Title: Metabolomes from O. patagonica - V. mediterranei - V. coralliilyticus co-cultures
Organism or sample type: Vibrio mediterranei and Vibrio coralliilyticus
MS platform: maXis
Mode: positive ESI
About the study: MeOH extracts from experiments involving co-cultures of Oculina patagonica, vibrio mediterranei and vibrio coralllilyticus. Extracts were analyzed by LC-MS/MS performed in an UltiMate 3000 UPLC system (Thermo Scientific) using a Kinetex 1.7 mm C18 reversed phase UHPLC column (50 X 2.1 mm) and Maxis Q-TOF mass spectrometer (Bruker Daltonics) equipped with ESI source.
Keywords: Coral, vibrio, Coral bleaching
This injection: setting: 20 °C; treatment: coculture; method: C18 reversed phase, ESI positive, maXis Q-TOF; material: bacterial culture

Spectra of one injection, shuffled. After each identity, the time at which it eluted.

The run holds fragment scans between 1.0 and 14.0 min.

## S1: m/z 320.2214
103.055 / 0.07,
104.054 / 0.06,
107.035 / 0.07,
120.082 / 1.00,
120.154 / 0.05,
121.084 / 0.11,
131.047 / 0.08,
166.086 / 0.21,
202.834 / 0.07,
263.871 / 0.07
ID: Characteristic ions: 120.082 phenylalanine immonium. Neutral formula C19H29NO3 ([M+H]+); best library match Phe-C10:0, SMILES CCCCCCCCCC(=O)NC(Cc1ccccc1)C(=O)O. Retention 355 s.

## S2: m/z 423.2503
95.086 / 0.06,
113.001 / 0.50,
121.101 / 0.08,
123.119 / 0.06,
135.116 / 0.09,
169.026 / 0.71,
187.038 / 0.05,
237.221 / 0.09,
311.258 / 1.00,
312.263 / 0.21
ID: Assigned ions: 311.258 C19H35O3+, 237.221 C16H29O+, 169.026 C4H10O5P+, 135.116 C10H15+, 121.101 C9H13+, 113.001 CH6O4P+. Likely formula C20H39O7P ([M+H]+, ion C20H40O7P+). Likely class: Glycerophospholipids. (p = 0.93). Retention 363 s.
Possible structures for C20H39O7P [M+H]+ (probability): CCCCCCC=CCCCCCCCC(=O)OCC(O)COP(=O)(O)OC (in silico), p=18%; none of these, p=82%

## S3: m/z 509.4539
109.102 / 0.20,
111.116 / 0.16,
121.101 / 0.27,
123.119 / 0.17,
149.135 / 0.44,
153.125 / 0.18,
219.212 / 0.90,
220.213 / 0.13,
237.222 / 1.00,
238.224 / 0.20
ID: Peaks explained: 237.222 C16H29O+, 219.212 C16H27+, 121.101 C9H13+, 109.102 C8H13+. Composition C32H61O4+; not identified further. Likely class: Fatty Acyls. (p = 1.00). Retention 436 s.

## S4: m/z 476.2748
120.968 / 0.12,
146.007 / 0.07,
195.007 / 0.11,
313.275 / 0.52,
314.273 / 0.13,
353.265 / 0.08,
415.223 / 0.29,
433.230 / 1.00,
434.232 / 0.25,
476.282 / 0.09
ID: Tentative: LPE 16:0 (C21H44NO7P, [M+Na]+). Retention 358 s.

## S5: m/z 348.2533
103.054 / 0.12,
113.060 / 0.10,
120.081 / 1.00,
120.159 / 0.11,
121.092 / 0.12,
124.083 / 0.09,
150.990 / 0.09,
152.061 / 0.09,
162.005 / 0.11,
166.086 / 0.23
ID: Peaks explained: 166.086 C9H12NO2+, 120.081 C8H10N+, 113.060 C6H9O2+, 103.054 C8H7+. Composition C21H34NO3+; not identified further. (p = 1.00). Retention 390 s.

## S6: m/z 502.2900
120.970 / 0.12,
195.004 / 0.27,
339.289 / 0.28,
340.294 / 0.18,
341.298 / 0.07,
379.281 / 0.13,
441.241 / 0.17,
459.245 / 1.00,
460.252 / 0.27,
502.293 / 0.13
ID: Fragment formulas: 459.245 C21H41NaO7P+, 441.241 C21H39NaO6P+, 379.281 C21H40NaO4+, 120.970 C2H2O4P+. Level 3: C23H46NO7P | [M+Na]+ | LPE 18:1 or isomer. Class: lysophosphatidylethanolamine. Retention 367 s.

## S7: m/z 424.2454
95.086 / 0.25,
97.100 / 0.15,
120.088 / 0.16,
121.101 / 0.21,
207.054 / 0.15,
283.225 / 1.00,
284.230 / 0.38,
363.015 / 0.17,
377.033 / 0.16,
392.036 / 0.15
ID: Peaks explained: 283.225 C17H31O3+, 121.101 C9H13+, 97.100 C7H13+, 95.086 C7H11+. Fragments are those of a lysophosphatidylethanolamine. Mass fits LPE 14:1, C19H38NO7P, as [M+H]+. Retention 308 s.

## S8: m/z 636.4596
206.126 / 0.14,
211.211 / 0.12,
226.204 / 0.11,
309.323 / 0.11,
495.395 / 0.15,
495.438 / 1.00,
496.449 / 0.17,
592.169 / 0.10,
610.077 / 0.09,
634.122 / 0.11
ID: Main product ions: 495.438 C31H59O4+, 495.395 C30H56O3P+. PE 28:0, C33H66NO8P, [M+H]+; phosphatidylethanolamine by its class-specific fragments. Retention 526 s.

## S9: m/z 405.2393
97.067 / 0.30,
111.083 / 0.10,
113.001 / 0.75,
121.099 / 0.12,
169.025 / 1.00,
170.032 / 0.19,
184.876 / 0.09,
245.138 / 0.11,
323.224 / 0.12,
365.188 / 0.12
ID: Composition C20H38O6P+; not identified further. Another ion of the same compound would help confirm this. (p = 0.92). Retention 363 s.

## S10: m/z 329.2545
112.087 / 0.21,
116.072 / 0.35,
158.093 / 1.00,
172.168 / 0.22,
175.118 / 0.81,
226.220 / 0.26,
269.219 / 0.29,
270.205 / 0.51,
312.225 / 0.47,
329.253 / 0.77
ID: Peaks explained: 175.118 C6H15N4O2+, 158.093 C6H12N3O2+, 116.072 C5H10NO2+. Formula C16H32N4O3, ion [M+H]+. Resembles C10:0 N-Acyl Arginine (CCCCCCCCCC(=O)NC(CCCN=C(N)N)C(=O)O) but not peak for peak; possibly an isomer. Retention 252 s.

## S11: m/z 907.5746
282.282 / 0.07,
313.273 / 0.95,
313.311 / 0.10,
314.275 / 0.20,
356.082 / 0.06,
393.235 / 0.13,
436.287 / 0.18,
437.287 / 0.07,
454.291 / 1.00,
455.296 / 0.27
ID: Fragments: 454.291 C21H45NO7P+, 313.273 C19H37O3+. Composition C42H89N2O14P2+; not identified further. Likely class: Glycerophospholipids. (p = 1.00). Retention 359 s.

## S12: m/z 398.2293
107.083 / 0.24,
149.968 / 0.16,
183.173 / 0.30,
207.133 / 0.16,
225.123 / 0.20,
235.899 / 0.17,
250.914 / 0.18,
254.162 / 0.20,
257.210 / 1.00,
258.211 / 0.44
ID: Lipid: LPE 12:0 (C17H36NO7P, [M+H]+). Retention 295 s.
